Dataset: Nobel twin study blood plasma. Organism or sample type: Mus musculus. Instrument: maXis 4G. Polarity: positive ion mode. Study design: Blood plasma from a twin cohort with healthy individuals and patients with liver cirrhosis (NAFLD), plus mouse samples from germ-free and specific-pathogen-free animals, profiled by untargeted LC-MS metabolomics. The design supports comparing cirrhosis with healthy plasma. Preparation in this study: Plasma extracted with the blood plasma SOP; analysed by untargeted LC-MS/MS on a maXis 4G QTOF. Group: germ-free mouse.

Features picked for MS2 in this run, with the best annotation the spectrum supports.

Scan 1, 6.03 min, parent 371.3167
[101.0611, 179] [C5H9O2+] [115.0386, 92] [129.0561, 999] [C6H9O3+] [131.0013, 88] [137.0599, 52] [C8H9O2+] [137.0973, 65] [C9H13O+] [147.0646, 366] [149.0098, 52] [159.0071, 53] [219.1051, 56] [221.0733, 61] [241.1864, 73] [259.1955, 118] [291.0159, 55] [329.1048, 55] [331.1068, 56] [349.0082, 112] [361.1400, 56]
Assignment: Composition C22H43O4+; not identified further.

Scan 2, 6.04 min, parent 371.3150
[93.0674, 65] [101.0621, 138] [128.9865, 47] [129.0551, 999] [C6H9O3+] [131.0088, 63] [147.0636, 382] [185.0077, 53] [190.9971, 72] [232.1032, 49] [241.1808, 108] [C14H25O3+] [259.1903, 97] [278.9260, 50] [281.1062, 58] [328.1104, 86] [330.0746, 68] [339.0012, 82] [348.0044, 96] [350.3888, 49]
Assignment: Composition C22H43O4+; not identified further.

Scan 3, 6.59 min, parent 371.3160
[97.0632, 123] [101.0606, 434] [C5H9O2+] [102.0622, 106] [111.0456, 362] [C6H7O2+] [123.0426, 126] [129.0563, 999] [C6H9O3+] [147.0658, 548] [C6H11O4+] [192.9712, 123] [223.1091, 143] [242.1826, 108] [244.9260, 120] [262.2115, 143] [273.9546, 126] [297.9120, 148] [312.9395, 111] [314.9813, 188] [329.9013, 128] [344.0869, 126]
Assignment: Composition C22H43O4+; not identified further.

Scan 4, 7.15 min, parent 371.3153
[83.0509, 73] [99.9894, 85] [101.0602, 136] [C5H9O2+] [112.0500, 71] [129.0549, 999] [C6H9O3+] [147.0668, 241] [C6H11O4+] [185.0478, 70] [203.0673, 70] [204.9200, 83] [209.0979, 70] [218.0161, 66] [222.9480, 68] [241.0753, 121] [259.1887, 68] [262.9891, 70] [271.0200, 85] [327.8655, 66] [348.0129, 81]
Assignment: Composition C22H43O4+; not identified further.

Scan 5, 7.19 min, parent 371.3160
[84.9657, 88] [111.0478, 141] [129.0555, 999] [C6H9O3+] [130.0563, 129] [147.0670, 534] [C6H11O4+] [148.0703, 141] [181.0862, 88] [192.9532, 79] [204.9234, 99] [205.0154, 81] [207.0049, 96] [223.0956, 99] [225.0112, 79] [230.2425, 103] [245.2642, 84] [355.2214, 114] [359.2398, 92] [369.2188, 137]
Assignment: Composition C22H43O4+; not identified further.

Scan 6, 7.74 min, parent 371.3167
[89.9408, 83] [95.0879, 75] [101.0619, 268] [102.0654, 110] [113.1335, 189] [C8H17+] [129.0554, 999] [C6H9O3+] [130.0612, 160] [147.0666, 752] [C6H11O4+] [176.1493, 116] [194.0858, 75] [209.9601, 75] [219.0646, 77] [259.1946, 112] [295.3551, 79] [309.1140, 120] [319.1904, 100] [328.7109, 100] [334.9074, 77]
Assignment: Composition C22H43O4+; not identified further.

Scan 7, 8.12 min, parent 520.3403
[86.0973, 76] [C5H12N+] [104.1083, 423] [C5H14NO+] [125.0001, 144] [C2H6O4P+] [184.0741, 994] [C5H15NO4P+] [185.0782, 60] [502.3346, 62] [C26H49NO6P+ loss of H2O] [520.3398, 999] [C26H51NO7P+ (precursor)]
Assignment: [M+H]+ of LPC 18:2, C26H50NO7P (rule-based lipid annotation).

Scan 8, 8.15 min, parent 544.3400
[86.0976, 54] [C5H12N+] [104.1087, 361] [C5H14NO+] [125.0002, 77] [C2H6O4P+] [184.0735, 999] [483.2490, 114] [507.4984, 54] [526.3315, 61] [C28H49NO6P+ loss of H2O] [542.3229, 157] [544.3395, 964] [C28H51NO7P+ (precursor)]
Assignment: LPC 20:4, C28H50NO7P, [M+H]+; lysophosphatidylcholine by its class-specific fragments.

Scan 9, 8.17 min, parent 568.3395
[80.9483, 26] [86.0975, 38] [C5H12N+] [104.1079, 253] [C5H14NO+] [124.9988, 36] [184.0735, 611] [185.0769, 25] [385.2770, 27] [C25H37O3+] [550.3312, 55] [C30H49NO6P+ loss of H2O] [551.3394, 37] [566.3184, 36] [568.3377, 999]
Assignment: Lipid: LPC 22:6 (C30H50NO7P, [M+H]+).

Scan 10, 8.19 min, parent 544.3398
[104.1078, 315] [C5H14NO+] [125.0009, 57] [C2H6O4P+] [174.9048, 31] [184.0737, 366] [C9H12O4+•] [313.2439, 33] [341.0708, 32] [431.1755, 31] [445.2380, 33] [C22H38O7P+ loss of C6H13N] [451.1989, 31] [451.4906, 36] [462.7701, 34] [467.8045, 31] [499.4922, 52] [506.9330, 35] [507.4978, 114] [526.3544, 37] [542.3201, 68] [544.3400, 999] [C28H51NO7P+ (precursor)]
Assignment: LPC 20:4, C28H50NO7P, [M+H]+; lysophosphatidylcholine by its class-specific fragments.

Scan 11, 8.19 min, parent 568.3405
[89.0566, 64] [104.1081, 292] [C5H14NO+] [109.1028, 82] [C8H13+] [125.0016, 97] [C2H6O4P+] [145.1056, 54] [184.0757, 516] [C5H15NO4P+] [185.0779, 88] [276.9779, 64] [284.9291, 66] [326.9291, 60] [349.9446, 57] [355.7975, 56] [355.9973, 62] [478.6617, 54] [490.9253, 54] [495.2509, 54] [566.3244, 68] [568.3410, 999] [C30H51NO7P+ (precursor)]
Assignment: Fragments are those of a lysophosphatidylcholine. Mass fits LPC 22:6, C30H50NO7P, as [M+H]+.

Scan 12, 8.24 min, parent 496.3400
[125.0002, 46] [C2H6O4P+] [184.0742, 999] [C5H15NO4P+] [185.0784, 41] [496.3384, 333] [C24H51NO7P+ (precursor)]
Assignment: Composition C24H51NO7P+; not identified further. Likely class: Glycerophospholipids.

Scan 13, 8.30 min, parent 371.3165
[87.0578, 65] [101.0603, 247] [C5H9O2+] [111.0459, 88] [C6H7O2+] [112.0490, 56] [113.1297, 109] [123.0825, 61] [129.0561, 999] [C6H9O3+] [131.0591, 58] [137.0509, 59] [147.0672, 854] [C6H11O4+] [162.0188, 61] [169.1226, 73] [201.8952, 67] [226.0121, 71] [243.1596, 62] [298.9080, 67] [308.9271, 61] [369.1826, 117]
Assignment: Composition C22H43O4+; not identified further.

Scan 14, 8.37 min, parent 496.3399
[86.0986, 48] [104.1086, 313] [C5H14NO+] [125.0000, 63] [C2H6O4P+] [184.0738, 608] [C9H12O4+•] [185.0773, 25] [313.2757, 25] [C19H37O3+] [478.3340, 42] [C24H49NO6P+ loss of H2O] [496.3411, 999] [C24H51NO7P+ (precursor)]
Assignment: Lipid: LPC 16:0 (C24H50NO7P, [M+H]+).

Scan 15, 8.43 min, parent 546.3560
[87.1011, 159] [99.0479, 130] [104.1078, 517] [C5H14NO+] [124.9996, 244] [152.9764, 85] [182.9651, 81] [184.0756, 999] [C5H15NO4P+] [208.9443, 77] [225.0637, 134] [247.0270, 85] [250.9688, 83] [320.9153, 97] [338.9950, 79] [430.1238, 85] [516.4660, 103] [526.9873, 290] [536.9918, 105] [546.3568, 956] [C28H53NO7P+ (precursor)]
Assignment: LPC 20:3, C28H52NO7P, [M+H]+; lysophosphatidylcholine by its class-specific fragments.

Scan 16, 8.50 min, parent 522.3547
[104.1076, 52] [C5H14NO+] [140.0780, 46] [157.0878, 45] [C8H13O3+] [169.0867, 63] [C9H13O3+] [184.0747, 999] [C5H15NO4P+] [185.0863, 48] [217.9369, 59] [268.0736, 54] [325.9929, 66] [354.9659, 46] [356.3215, 44] [413.4724, 45] [485.8764, 47] [504.3397, 124] [507.4981, 108] [508.0024, 46] [520.3496, 45] [522.3538, 382]
Assignment: LPC 18:1, C26H52NO7P, [M+H]+; lysophosphatidylcholine by its class-specific fragments.

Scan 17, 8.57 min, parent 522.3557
[87.1034, 58] [104.1075, 311] [C5H14NO+] [125.0034, 90] [146.0930, 55] [166.9489, 54] [177.1237, 53] [184.0748, 504] [C5H15NO4P+] [276.0770, 51] [C11H17O6P+•] [279.0033, 59] [336.9197, 54] [359.2473, 50] [405.2808, 51] [C21H42O5P+] [439.7069, 82] [446.9670, 72] [478.1447, 66] [498.4926, 91] [504.3688, 50] [522.3561, 999] [C26H53NO7P+ (precursor)]
Assignment: LPC 18:1, C26H52NO7P, [M+H]+; lysophosphatidylcholine by its class-specific fragments.

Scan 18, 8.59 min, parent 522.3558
[86.0976, 74] [C5H12N+] [104.1077, 360] [C5H14NO+] [125.0021, 73] [184.0738, 806] [C9H12O4+•] [504.3473, 107] [C26H51NO6P+ loss of H2O] [522.3547, 999] [C26H53NO7P+ (precursor)]
Assignment: LPC 18:1, C26H52NO7P, [M+H]+; lysophosphatidylcholine by its class-specific fragments.

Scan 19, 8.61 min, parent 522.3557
[104.1080, 398] [C5H14NO+] [124.9997, 84] [184.0743, 901] [C5H15NO4P+] [522.3546, 999] [C26H53NO7P+ (precursor)]
Assignment: LPC 18:1, C26H52NO7P, [M+H]+; lysophosphatidylcholine by its class-specific fragments.

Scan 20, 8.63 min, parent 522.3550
[104.1089, 354] [C5H14NO+] [105.1095, 58] [125.0007, 112] [C2H6O4P+] [184.0737, 999] [C9H12O4+•] [339.2879, 56] [504.3652, 54] [522.3549, 646] [C26H53NO7P+ (precursor)]
Assignment: Fragments are those of a lysophosphatidylcholine. Mass fits LPC 18:1, C26H52NO7P, as [M+H]+.

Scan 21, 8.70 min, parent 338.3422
[83.0870, 62] [C6H11+] [95.0873, 42] [C7H11+] [97.1029, 82] [C7H13+] [111.1170, 55] [C8H15+] [114.0940, 31] [121.1010, 31] [125.0980, 29] [C8H13O+] [125.1355, 26] [128.1079, 25] [C7H14NO+] [135.1160, 35] [149.1338, 62] [C11H17+] [156.1396, 29] [C9H18NO+] [226.2150, 25] [282.2808, 24] [C18H36NO+ loss of C4H8] [303.3041, 86] [321.3167, 158] [C22H41O+ loss of NH3] [322.3162, 50] [338.3427, 999] [C22H44NO+ (precursor)]
Assignment: C22H44NO+; most likely C22H43NO as [M+H]+. No structure assigned. Likely class: Fatty Acyls.

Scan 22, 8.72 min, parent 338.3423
[81.0701, 44] [C6H9+] [83.0867, 65] [C6H11+] [85.1038, 34] [95.0863, 38] [C7H11+] [97.1023, 56] [C7H13+] [109.1027, 35] [C8H13+] [111.1171, 35] [C8H15+] [114.0923, 54] [C6H12NO+] [121.1008, 23] [128.1083, 47] [C7H14NO+] [135.1182, 29] [C10H15+] [142.1242, 26] [C8H16NO+] [163.1496, 24] [C12H19+] [226.2173, 30] [C14H28NO+] [303.3060, 98] [C22H39+ loss of H2O + NH3] [321.3167, 165] [C22H41O+ loss of NH3] [322.3193, 52] [338.3420, 999] [C22H44NO+ (precursor)]
Assignment: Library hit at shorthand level: FA 22:1 amide | C22H43NO | [M+H]+. Class: fatty acid amide.

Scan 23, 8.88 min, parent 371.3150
[101.0611, 250] [C5H9O2+] [102.0587, 151] [111.0459, 112] [C6H7O2+] [113.1296, 125] [125.0318, 95] [129.0553, 999] [C6H9O3+] [130.0577, 160] [147.0677, 173] [174.0433, 80] [182.9581, 76] [242.1812, 71] [279.9636, 129] [300.0940, 99] [308.3105, 80] [313.9202, 123] [319.0775, 78] [328.9259, 80] [355.0695, 86]
Assignment: Composition C22H43O4+; not identified further.

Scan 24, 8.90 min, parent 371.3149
[97.0675, 123] [101.0603, 216] [C5H9O2+] [111.0442, 351] [C6H7O2+] [111.0804, 93] [112.0500, 132] [123.0822, 109] [C8H11O+] [129.0564, 999] [C6H9O3+] [130.0592, 354] [147.0665, 491] [C6H11O4+] [175.0051, 98] [210.8913, 101] [235.0405, 168] [238.9086, 93] [243.1948, 118] [259.1872, 194] [325.0388, 160] [326.0511, 93] [339.2155, 107]
Assignment: Composition C22H43O4+; not identified further.

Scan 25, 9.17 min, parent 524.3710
[86.0985, 42] [104.1086, 331] [C5H14NO+] [125.0019, 102] [C2H6O4P+] [184.0743, 999] [C5H15NO4P+] [185.0759, 54] [506.3587, 75] [524.3718, 981] [C26H55NO7P+ (precursor)]
Assignment: lysophosphatidylcholine; LPC 18:0; C26H54NO7P; [M+H]+.

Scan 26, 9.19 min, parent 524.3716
[86.0968, 76] [C5H12N+] [104.1083, 279] [C5H14NO+] [125.0007, 80] [C2H6O4P+] [184.0741, 999] [C5H15NO4P+] [185.0757, 60] [506.3627, 76] [C26H53NO6P+ loss of H2O] [524.3724, 970] [C26H55NO7P+ (precursor)]
Assignment: LPC 18:0, C26H54NO7P, [M+H]+; lysophosphatidylcholine by its class-specific fragments. Branching and the place of the chain on the backbone are not determined.

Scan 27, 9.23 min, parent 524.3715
[86.0987, 36] [104.1090, 250] [124.9984, 60] [184.0746, 628] [C5H15NO4P+] [185.0772, 31] [243.8271, 35] [341.2982, 39] [382.6988, 32] [390.4301, 33] [403.3153, 34] [439.2518, 36] [447.2740, 33] [487.1808, 34] [498.4801, 54] [506.3619, 68] [521.3030, 62] [522.3268, 55] [524.3691, 999]
Assignment: lysophosphatidylcholine; LPC 18:0; C26H54NO7P; [M+H]+.

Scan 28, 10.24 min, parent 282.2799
[81.0710, 57] [C6H9+] [83.0868, 73] [C6H11+] [95.0865, 60] [C7H11+] [97.1024, 96] [C7H13+] [100.0772, 51] [C5H10NO+] [107.0873, 38] [C8H11+] [109.1022, 44] [C8H13+] [111.0821, 41] [C7H11O+] [111.1175, 55] [C8H15+] [114.0929, 74] [C6H12NO+] [121.1012, 54] [128.1079, 45] [C7H14NO+] [135.1177, 44] [C10H15+] [142.1249, 41] [149.1325, 39] [247.2431, 108] [C18H31+ loss of H2O + NH3] [265.2549, 191] [C18H33O+ loss of NH3] [282.2801, 999] [C18H36NO+ (precursor)]
Assignment: Composition C18H36NO+; not identified further. Likely class: Fatty Acyls.

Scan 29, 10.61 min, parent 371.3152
[101.0599, 221] [C5H9O2+] [107.9683, 88] [111.0410, 140] [113.1315, 88] [129.0551, 999] [C6H9O3+] [147.0651, 191] [150.1081, 98] [190.9759, 135] [194.1062, 96] [220.1050, 98] [246.0900, 108] [260.1963, 93] [281.0104, 103] [307.1628, 88] [311.1672, 88] [327.0002, 86] [359.2754, 211] [369.2368, 123]
Assignment: Composition C22H43O4+; not identified further.
